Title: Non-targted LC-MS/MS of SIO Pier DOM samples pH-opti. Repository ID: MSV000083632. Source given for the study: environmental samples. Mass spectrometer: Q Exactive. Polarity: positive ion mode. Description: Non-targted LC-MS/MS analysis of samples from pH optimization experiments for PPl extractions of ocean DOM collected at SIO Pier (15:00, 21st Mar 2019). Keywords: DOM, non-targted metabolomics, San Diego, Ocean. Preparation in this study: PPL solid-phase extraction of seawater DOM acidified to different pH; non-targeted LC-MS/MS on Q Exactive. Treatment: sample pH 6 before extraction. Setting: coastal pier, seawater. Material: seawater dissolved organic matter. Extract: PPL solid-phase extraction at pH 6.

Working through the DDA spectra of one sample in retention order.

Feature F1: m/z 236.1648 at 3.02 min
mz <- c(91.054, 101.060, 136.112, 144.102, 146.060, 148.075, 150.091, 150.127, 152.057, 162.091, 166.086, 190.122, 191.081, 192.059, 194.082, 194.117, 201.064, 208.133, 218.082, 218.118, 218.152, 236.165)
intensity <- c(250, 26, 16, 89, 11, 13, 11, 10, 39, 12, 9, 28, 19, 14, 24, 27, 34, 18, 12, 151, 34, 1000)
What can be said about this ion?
Composition C14H22NO2+; not identified further. Confidence 1.00.
Chance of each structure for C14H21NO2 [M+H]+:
  5-(1-phenylpropan-2-ylamino)pentanoic acid, CC(Cc1ccccc1)NCCCCC(=O)O (0.18)
  3-methyl-2-(1-phenylpropan-2-ylamino)butanoic acid, CC(Cc1ccccc1)NC(C(=O)O)C(C)C (0.04)
  not listed (0.78)
Peak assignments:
  236.165: C14H22NO2+ (precursor)
  208.133: C12H18NO2+ (loss of C2H4)
  194.117: C11H16NO2+ (loss of C3H6)
  190.122: C12H16NO+ (loss of C2H6O)
  162.091: C10H12NO+ (loss of C4H10O)
  150.127: C10H16N+ (loss of C4H6O2)
  150.091: C9H12NO+ (loss of C5H10O)
  148.075: C9H10NO+ (loss of C5H12O)
  144.102: C7H14NO2+ (loss of C7H8)
  136.112: C9H14N+ (loss of C5H8O2)
  101.060: C5H9O2+ (loss of C9H13N)
  91.054: C7H7+ (loss of C7H15NO2)

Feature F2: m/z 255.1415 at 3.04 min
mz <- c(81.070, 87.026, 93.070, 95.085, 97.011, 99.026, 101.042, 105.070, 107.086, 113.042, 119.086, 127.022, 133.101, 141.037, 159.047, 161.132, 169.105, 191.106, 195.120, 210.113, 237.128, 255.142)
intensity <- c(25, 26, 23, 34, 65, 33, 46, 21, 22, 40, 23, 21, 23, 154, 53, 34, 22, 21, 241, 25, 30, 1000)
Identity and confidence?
Composition C14H23O2S+; not identified further. Confidence 0.99.
Peak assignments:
  255.142: C14H23O2S+ (precursor)
  195.120: C12H19S+ (loss of C2H4O2)
  191.106: C12H15O2+ (loss of C2H8S)
  169.105: C10H17S+ (loss of C4H6O2)
  161.132: C12H17+ (loss of C2H6O2S)
  159.047: C7H11O2S+ (loss of C7H12)
  141.037: C7H9OS+ (loss of C7H14O)
  133.101: C10H13+ (loss of C4H10O2S)
  127.022: C6H7OS+ (loss of C8H16O)
  119.086: C9H11+ (loss of C5H12O2S)
  113.042: C6H9S+ (loss of C8H14O2)
  107.086: C8H11+ (loss of C6H12O2S)
  105.070: C8H9+ (loss of C6H14O2S)
  101.042: C5H9S+ (loss of C9H14O2)
  99.026: C5H7S+ (loss of C9H16O2)
  97.011: C5H5S+ (loss of C9H18O2)
  95.085: C7H11+ (loss of C7H12O2S)
  93.070: C7H9+ (loss of C7H14O2S)
  87.026: C4H7S+ (loss of C10H16O2)
  81.070: C6H9+ (loss of C8H14O2S)

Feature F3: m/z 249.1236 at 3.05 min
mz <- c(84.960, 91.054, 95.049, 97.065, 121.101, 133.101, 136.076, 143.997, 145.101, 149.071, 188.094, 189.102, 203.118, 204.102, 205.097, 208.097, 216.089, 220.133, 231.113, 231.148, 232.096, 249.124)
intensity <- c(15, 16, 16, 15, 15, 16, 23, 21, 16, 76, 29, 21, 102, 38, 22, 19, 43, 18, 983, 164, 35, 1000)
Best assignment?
C13H17N2O3+; most likely C13H16N2O3 as [M+H]+. No structure assigned. Confidence 0.70.
Chance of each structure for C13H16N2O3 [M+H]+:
  CC1=C(N2CC2)C(=O)C(CCO)=C(N2CC2)C1=O (0.07)
  Cc1c(CO)c2c(n1C)C(=O)C=C(N(C)C)C2=O (0.07)
  not listed (0.86)
Peak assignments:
  249.124: C13H17N2O3+ (precursor)
  231.113: C13H15N2O2+ (loss of H2O)
  203.118: C12H15N2O+ (loss of CH2O2)
  149.071: C8H9N2O+ (loss of C5H8O2)

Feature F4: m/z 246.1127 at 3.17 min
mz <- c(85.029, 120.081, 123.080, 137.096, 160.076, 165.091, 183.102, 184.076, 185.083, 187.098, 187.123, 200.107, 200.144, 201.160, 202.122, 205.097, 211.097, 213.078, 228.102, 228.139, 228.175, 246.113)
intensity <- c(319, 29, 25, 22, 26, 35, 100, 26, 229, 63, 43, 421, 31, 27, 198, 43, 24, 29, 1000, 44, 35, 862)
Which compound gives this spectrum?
Composition C14H16NO3+; not identified further. Confidence 1.00.
Peak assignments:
  246.113: C14H16NO3+ (precursor)
  228.102: C14H14NO2+ (loss of H2O)
  202.122: C13H16NO+ (loss of CO2)
  200.107: C13H14NO+ (loss of CH2O2)
  185.083: C12H11NO+•
  85.029: C4H5O2+ (loss of C10H11NO)

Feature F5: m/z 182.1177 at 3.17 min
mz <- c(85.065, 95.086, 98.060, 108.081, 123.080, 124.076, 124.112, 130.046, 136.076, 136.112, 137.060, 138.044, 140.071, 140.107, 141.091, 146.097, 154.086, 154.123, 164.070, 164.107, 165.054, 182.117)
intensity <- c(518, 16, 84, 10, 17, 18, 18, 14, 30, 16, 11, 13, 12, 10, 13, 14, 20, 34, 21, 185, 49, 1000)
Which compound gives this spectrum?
Composition C10H16NO2+; not identified further. Confidence 1.00.
Peak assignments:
  182.117: C10H16NO2+ (precursor)
  164.107: C10H14NO+ (loss of H2O)
  154.123: C9H16NO+ (loss of CO)
  136.076: C8H10NO+ (loss of C2H6O)
  98.060: C5H8NO+ (loss of C5H8O)
  85.065: C5H9O+ (loss of C5H7NO)

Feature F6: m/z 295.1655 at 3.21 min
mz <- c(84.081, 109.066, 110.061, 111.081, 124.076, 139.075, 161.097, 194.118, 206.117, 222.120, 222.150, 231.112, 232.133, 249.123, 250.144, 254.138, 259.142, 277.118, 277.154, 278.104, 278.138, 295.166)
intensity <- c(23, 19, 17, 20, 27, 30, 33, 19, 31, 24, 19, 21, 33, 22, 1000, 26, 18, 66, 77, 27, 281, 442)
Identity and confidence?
Composition C15H23N2O4+; not identified further. Confidence 0.99.
Peak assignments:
  295.166: C15H23N2O4+ (precursor)
  278.138: C15H20NO4+ (loss of NH3)
  277.154: C15H21N2O3+ (loss of H2O)
  250.144: C14H20NO3+ (loss of CH3NO)

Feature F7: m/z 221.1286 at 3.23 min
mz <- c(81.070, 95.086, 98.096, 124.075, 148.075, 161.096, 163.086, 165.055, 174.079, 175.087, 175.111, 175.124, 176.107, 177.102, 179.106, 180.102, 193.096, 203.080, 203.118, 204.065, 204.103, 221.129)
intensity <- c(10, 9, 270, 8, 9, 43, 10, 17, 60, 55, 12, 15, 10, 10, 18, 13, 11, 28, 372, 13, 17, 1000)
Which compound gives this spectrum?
Composition C12H17N2O2+; not identified further. Confidence 0.99.
Peak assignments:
  221.129: C12H17N2O2+ (precursor)
  204.103: C12H14NO2+ (loss of NH3)
  203.118: C12H15N2O+ (loss of H2O)
  179.106: C11H15O2+ (loss of CH2N2)
  175.087: C10H11N2O+ (loss of C2H6O)
  174.079: C10H10N2O+•
  161.096: C11H13O+ (loss of CH4N2O)
  98.096: C6H12N+ (loss of C6H5NO2)

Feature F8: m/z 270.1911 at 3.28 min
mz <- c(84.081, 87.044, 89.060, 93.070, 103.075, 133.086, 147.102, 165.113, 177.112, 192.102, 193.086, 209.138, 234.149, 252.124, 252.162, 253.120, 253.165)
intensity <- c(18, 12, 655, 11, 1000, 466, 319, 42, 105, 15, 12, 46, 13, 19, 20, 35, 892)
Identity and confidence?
C11H24O6, seen as [M+NH4]+; assigned to 2,5,8,11,14-Pentaoxahexadecan-16-ol, COCCOCCOCCOCCOCCO. Class: Organooxygen compounds. Confidence 0.95.
Chance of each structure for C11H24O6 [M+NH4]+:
  2,5,8,11,14-Pentaoxahexadecan-16-ol, COCCOCCOCCOCCOCCO (0.95)
  not listed (0.05)
Peak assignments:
  253.165: C11H25O6+ (loss of NH3)
  209.138: C9H21O5+ (loss of C2H7NO)
  177.112: C8H17O4+ (loss of C3H11NO2)
  165.113: C7H17O4+ (loss of C4H11NO2)
  147.102: C7H15O3+ (loss of C4H13NO3)
  133.086: C6H13O3+ (loss of C5H15NO3)
  103.075: C5H11O2+ (loss of C6H17NO4)
  89.060: C4H9O2+ (loss of C7H19NO4)

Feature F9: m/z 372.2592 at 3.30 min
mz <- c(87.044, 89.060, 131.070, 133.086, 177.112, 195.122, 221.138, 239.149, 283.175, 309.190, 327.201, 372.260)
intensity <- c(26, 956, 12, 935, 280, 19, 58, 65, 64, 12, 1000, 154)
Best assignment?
C16H38NO8+; most likely C16H34O8 as [M+NH4]+. No structure assigned. Class: Organooxygen compounds. Confidence 0.96.
Chance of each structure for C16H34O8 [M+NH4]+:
  CCOCCOCCOCCOCCOCCOCCOCCO (0.20)
  not listed (0.80)
Peak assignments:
  372.260: C16H38NO8+ (precursor)
  327.201: C14H31O8+ (loss of C2H7N)
  283.175: C12H27O7+ (loss of C4H11NO)
  239.149: C10H23O6+ (loss of C6H15NO2)
  177.112: C8H17O4+ (loss of C8H21NO4)
  133.086: C6H13O3+
  89.060: C4H9O2+

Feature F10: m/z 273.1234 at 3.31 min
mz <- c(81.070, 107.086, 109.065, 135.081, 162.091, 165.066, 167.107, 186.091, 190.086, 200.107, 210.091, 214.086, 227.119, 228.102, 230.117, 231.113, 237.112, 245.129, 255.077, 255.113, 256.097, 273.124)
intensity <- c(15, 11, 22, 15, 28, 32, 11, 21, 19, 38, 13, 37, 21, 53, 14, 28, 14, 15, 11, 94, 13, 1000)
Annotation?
Composition C15H17N2O3+; not identified further. Confidence 1.00.
Peak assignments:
  273.124: C15H17N2O3+ (precursor)
  256.097: C15H14NO3+ (loss of NH3)
  255.113: C15H15N2O2+ (loss of H2O)
  245.129: C14H17N2O2+ (loss of CO)
  231.113: C13H15N2O2+ (loss of C2H2O)
  230.117: C14H16NO2+ (loss of HNCO)
  228.102: C14H14NO2+ (loss of CH3NO)
  214.086: C13H12NO2+ (loss of C2H5NO)
  210.091: C14H12NO+ (loss of CH5NO2)
  200.107: C13H14NO+ (loss of C2H3NO2)
  190.086: C11H12NO2+ (loss of C4H5NO)
  186.091: C12H12NO+ (loss of C3H5NO2)
  165.066: C8H9N2O2+ (loss of C7H8O)
  162.091: C10H12NO+ (loss of C5H5NO2)
  135.081: C9H11O+ (loss of C6H6N2O2)
  109.065: C7H9O+ (loss of C8H8N2O2)
  107.086: C8H11+ (loss of C7H6N2O3)
  81.070: C6H9+ (loss of C9H8N2O3)

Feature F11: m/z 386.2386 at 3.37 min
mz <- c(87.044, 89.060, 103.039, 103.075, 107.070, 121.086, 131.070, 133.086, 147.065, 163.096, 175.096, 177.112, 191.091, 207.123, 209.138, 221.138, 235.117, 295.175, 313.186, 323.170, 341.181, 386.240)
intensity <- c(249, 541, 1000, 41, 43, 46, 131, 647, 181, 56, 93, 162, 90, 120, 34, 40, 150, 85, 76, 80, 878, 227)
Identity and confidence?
C16H36NO9+; most likely C16H32O9 as [M+NH4]+. No structure assigned. Confidence 0.97.
Chance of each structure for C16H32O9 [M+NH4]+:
  CCOC(=O)COCCOCCOCCOCCOCCOCCO (0.14)
  not listed (0.86)
Peak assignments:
  386.240: C16H36NO9+ (precursor)
  341.181: C14H29O9+ (loss of C2H7N)
  323.170: C14H27O8+ (loss of C2H9NO)
  313.186: C13H29O8+ (loss of C3H7NO)
  295.175: C13H27O7+ (loss of C3H9NO2)
  221.138: C10H21O5+ (loss of C6H15NO4)
  207.123: C9H19O5+ (loss of C7H17NO4)
  191.091: C8H15O5+ (loss of C8H21NO4)
  177.112: C8H17O4+
  175.096: C8H15O4+
  163.096: C7H15O4+
  147.065: C6H11O4+
  133.086: C6H13O3+
  131.070: C6H11O3+
  121.086: C5H13O3+
  107.070: C4H11O3+
  103.075: C5H11O2+
  103.039: C4H7O3+
  89.060: C4H9O2+
  87.044: C4H7O2+

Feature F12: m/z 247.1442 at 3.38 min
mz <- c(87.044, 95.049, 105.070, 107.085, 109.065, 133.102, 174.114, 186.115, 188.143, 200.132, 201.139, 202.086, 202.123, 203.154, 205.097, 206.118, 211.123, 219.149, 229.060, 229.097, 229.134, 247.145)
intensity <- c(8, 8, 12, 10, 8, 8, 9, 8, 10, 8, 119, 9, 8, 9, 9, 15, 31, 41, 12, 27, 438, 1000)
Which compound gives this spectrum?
Composition C14H19N2O2+; not identified further. Confidence 1.00.
Peak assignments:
  247.145: C14H19N2O2+ (precursor)
  229.134: C14H17N2O+ (loss of H2O)
  219.149: C13H19N2O+ (loss of CO)
  211.123: C14H15N2+ (loss of 2 H2O)
  201.139: C13H17N2+ (loss of CH2O2)

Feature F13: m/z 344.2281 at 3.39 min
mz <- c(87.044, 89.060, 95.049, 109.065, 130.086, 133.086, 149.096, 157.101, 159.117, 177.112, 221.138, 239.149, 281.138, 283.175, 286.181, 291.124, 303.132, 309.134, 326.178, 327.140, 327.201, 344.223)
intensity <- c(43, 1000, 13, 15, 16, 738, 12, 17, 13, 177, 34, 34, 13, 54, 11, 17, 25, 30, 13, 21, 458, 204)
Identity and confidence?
C14H30O8, seen as [M+NH4]+; assigned to heptaethylene glycol, OCCOCCOCCOCCOCCOCCOCCO. Class: Organooxygen compounds. Confidence 0.95.
Chance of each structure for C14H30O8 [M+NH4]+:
  heptaethylene glycol, OCCOCCOCCOCCOCCOCCOCCO (0.95)
  not listed (0.05)
Peak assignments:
  327.201: C14H31O8+ (loss of NH3)
  283.175: C12H27O7+ (loss of C2H7NO)
  177.112: C8H17O4+ (loss of C6H17NO4)
  133.086: C6H13O3+
  89.060: C4H9O2+
  87.044: C4H7O2+

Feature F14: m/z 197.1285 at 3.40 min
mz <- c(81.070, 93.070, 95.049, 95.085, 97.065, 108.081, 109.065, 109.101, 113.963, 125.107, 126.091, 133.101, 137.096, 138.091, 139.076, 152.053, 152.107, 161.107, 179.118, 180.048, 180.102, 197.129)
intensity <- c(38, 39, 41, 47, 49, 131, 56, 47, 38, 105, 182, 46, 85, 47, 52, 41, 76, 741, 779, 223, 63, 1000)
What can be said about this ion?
Composition C10H17N2O2+; not identified further. Confidence 1.00.
Peak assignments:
  197.129: C10H17N2O2+ (precursor)
  180.102: C10H14NO2+ (loss of NH3)
  179.118: C10H15N2O+ (loss of H2O)
  161.107: C10H13N2+ (loss of 2 H2O)
  152.107: C9H14NO+ (loss of CH3NO)
  139.076: C8H11O2+ (loss of C2H6N2)
  138.091: C8H12NO+ (loss of C2H5NO)
  137.096: C9H13O+ (loss of CH4N2O)
  126.091: C7H12NO+ (loss of C3H5NO)
  125.107: C7H13N2+ (loss of C3H4O2)
  109.101: C8H13+ (loss of C2H4N2O2)
  109.065: C7H9O+ (loss of C3H8N2O)
  108.081: C7H10N+ (loss of C3H7NO2)
  97.065: C6H9O+ (loss of C4H8N2O)
  95.085: C7H11+ (loss of C3H6N2O2)
  95.049: C6H7O+ (loss of C4H10N2O)
  93.070: C7H9+ (loss of C3H8N2O2)
  81.070: C6H9+ (loss of C4H8N2O2)

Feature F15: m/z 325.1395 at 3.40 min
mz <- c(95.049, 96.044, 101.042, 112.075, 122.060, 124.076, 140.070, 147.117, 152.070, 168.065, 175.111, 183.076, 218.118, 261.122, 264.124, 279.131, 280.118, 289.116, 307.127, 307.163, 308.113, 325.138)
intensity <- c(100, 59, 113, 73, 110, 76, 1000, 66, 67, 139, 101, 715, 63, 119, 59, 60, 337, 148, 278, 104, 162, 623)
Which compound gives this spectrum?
C15H21N2O6+; most likely C15H20N2O6 as [M+H]+. No structure assigned. Confidence 0.84.
Peak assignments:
  325.138: C15H21N2O6+ (precursor)
  308.113: C15H18NO6+ (loss of NH3)
  280.118: C14H18NO5+ (loss of CH3NO)
  264.124: C14H18NO4+ (loss of CH3NO2)
  218.118: C13H16NO2+ (loss of C2H5NO4)
  183.076: C8H11N2O3+ (loss of C7H10O3)
  175.111: C12H15O+ (loss of C3H6N2O5)
  168.065: C8H10NO3+ (loss of C7H11NO3)
  152.070: C8H10NO2+ (loss of C7H11NO4)
  147.117: C11H15+ (loss of C4H6N2O6)
  140.070: C7H10NO2+ (loss of C8H11NO4)
  124.076: C7H10NO+
  122.060: C7H8NO+
  112.075: C6H10NO+
  96.044: C5H6NO+
  95.049: C6H7O+

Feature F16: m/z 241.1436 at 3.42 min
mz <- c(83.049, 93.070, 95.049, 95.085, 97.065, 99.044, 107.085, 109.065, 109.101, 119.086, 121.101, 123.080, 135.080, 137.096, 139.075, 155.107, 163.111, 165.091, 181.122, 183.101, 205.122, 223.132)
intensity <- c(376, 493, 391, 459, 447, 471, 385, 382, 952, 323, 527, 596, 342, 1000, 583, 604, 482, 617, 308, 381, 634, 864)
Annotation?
C13H21O4+; most likely C13H20O4 as [M+H]+. No structure assigned. Confidence 0.75.
Peak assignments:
  223.132: C13H19O3+ (loss of H2O)
  205.122: C13H17O2+ (loss of 2 H2O)
  183.101: C10H15O3+ (loss of C3H6O)
  181.122: C11H17O2+ (loss of C2H4O2)
  165.091: C10H13O2+ (loss of C3H8O2)
  163.111: C11H15O+ (loss of C2H6O3)
  155.107: C9H15O2+ (loss of C4H6O2)
  139.075: C8H11O2+ (loss of C5H10O2)
  137.096: C9H13O+ (loss of C4H8O3)
  135.080: C9H11O+ (loss of C4H10O3)
  123.080: C8H11O+ (loss of C5H10O3)
  121.101: C9H13+ (loss of C4H8O4)
  119.086: C9H11+ (loss of C4H10O4)
  109.101: C8H13+ (loss of C5H8O4)
  109.065: C7H9O+ (loss of C6H12O3)
  107.085: C8H11+ (loss of C5H10O4)
  99.044: C5H7O2+ (loss of C8H14O2)
  97.065: C6H9O+ (loss of C7H12O3)
  95.085: C7H11+ (loss of C6H10O4)
  95.049: C6H7O+ (loss of C7H14O3)
  93.070: C7H9+ (loss of C6H12O4)
  83.049: C5H7O+ (loss of C8H14O3)

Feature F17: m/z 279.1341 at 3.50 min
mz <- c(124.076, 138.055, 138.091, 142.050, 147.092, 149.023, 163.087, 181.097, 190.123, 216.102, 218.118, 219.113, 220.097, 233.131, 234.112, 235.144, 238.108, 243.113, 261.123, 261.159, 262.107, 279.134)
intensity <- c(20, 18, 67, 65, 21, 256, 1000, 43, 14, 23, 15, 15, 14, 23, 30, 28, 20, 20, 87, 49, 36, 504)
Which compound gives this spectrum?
Best ion formula, uncertain: C14H19N2O4+. Confidence 0.84.
Peak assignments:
  279.134: C14H19N2O4+ (precursor)
  261.123: C14H17N2O3+ (loss of H2O)
  181.097: C9H13N2O2+ (loss of C5H6O2)
  163.087: C9H11N2O+ (loss of C5H8O3)
  149.023: C8H5O3+ (loss of C6H14N2O)
  142.050: C6H8NO3+ (loss of C8H11NO)
  138.091: C8H12NO+ (loss of C6H7NO3)

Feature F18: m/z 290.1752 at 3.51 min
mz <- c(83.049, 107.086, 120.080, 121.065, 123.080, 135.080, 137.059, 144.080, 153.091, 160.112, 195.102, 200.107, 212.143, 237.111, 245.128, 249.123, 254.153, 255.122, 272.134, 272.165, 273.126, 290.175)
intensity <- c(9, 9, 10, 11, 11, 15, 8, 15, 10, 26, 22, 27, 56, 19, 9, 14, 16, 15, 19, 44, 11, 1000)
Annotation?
Composition C17H24NO3+; not identified further. Confidence 0.98.
Peak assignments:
  290.175: C17H24NO3+ (precursor)
  272.165: C17H22NO2+ (loss of H2O)
  254.153: C17H20NO+ (loss of 2 H2O)
  212.143: C15H18N+ (loss of C2H6O3)
  200.107: C13H14NO+ (loss of C4H10O2)
  195.102: C11H15O3+ (loss of C6H9N)
  160.112: C11H14N+ (loss of C6H10O3)
  153.091: C9H13O2+ (loss of C8H11NO)
  144.080: C10H10N+ (loss of C7H14O3)
  137.059: C8H9O2+ (loss of C9H15NO)
  135.080: C9H11O+ (loss of C8H13NO2)
  123.080: C8H11O+ (loss of C9H13NO2)
  121.065: C8H9O+ (loss of C9H15NO2)
  120.080: C8H10N+ (loss of C9H14O3)
  107.086: C8H11+ (loss of C9H13NO3)
  83.049: C5H7O+

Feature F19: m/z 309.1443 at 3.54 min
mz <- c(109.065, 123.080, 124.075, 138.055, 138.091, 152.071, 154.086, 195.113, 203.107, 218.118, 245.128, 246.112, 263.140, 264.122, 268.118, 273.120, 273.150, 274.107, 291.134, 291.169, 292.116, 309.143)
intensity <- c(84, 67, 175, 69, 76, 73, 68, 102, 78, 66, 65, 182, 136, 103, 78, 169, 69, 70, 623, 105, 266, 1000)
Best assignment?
Composition C15H21N2O5+; not identified further. Confidence 0.99.
Peak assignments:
  309.143: C15H21N2O5+ (precursor)
  291.134: C15H19N2O4+ (loss of H2O)
  274.107: C15H16NO4+ (loss of H2O + NH3)
  268.118: C13H18NO5+ (loss of C2H3N)
  264.122: C14H18NO4+ (loss of CH3NO)
  263.140: C14H19N2O3+ (loss of CH2O2)
  246.112: C14H16NO3+ (loss of CH5NO2)
  245.128: C14H17N2O2+ (loss of CH2O2 + H2O)
  218.118: C13H16NO2+ (loss of C2H5NO3)
  203.107: C13H15O2+ (loss of C2H6N2O3)
  195.113: C10H15N2O2+ (loss of C5H6O3)
  154.086: C8H12NO2+ (loss of C7H9NO3)
  152.071: C8H10NO2+ (loss of C7H11NO3)
  138.091: C8H12NO+ (loss of C7H9NO4)
  138.055: C7H8NO2+ (loss of C8H13NO3)
  124.075: C7H10NO+ (loss of C8H11NO4)
  123.080: C8H11O+ (loss of C7H10N2O4)
  109.065: C7H9O+

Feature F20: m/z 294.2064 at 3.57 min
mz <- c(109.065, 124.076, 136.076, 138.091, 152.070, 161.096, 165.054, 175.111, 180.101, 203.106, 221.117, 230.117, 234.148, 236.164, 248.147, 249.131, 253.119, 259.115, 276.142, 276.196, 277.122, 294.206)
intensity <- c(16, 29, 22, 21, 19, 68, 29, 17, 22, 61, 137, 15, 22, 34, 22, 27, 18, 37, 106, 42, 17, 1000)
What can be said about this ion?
Composition C17H28NO3+; not identified further. Confidence 0.99.
Peak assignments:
  294.206: C17H28NO3+ (precursor)
  276.196: C17H26NO2+ (loss of H2O)
  236.164: C14H22NO2+ (loss of C3H6O)
  234.148: C14H20NO2+ (loss of C3H8O)
  221.117: C13H17O3+ (loss of C4H11N)
  180.101: C10H14NO2+ (loss of C7H14O)
  175.111: C12H15O+ (loss of C5H13NO2)
  165.054: C9H9O3+ (loss of C8H19N)
  161.096: C11H13O+ (loss of C6H15NO2)
  152.070: C8H10NO2+ (loss of C9H18O)
  138.091: C8H12NO+ (loss of C9H16O2)
  136.076: C8H10NO+ (loss of C9H18O2)
  124.076: C7H10NO+ (loss of C10H18O2)
  109.065: C7H9O+ (loss of C10H19NO2)
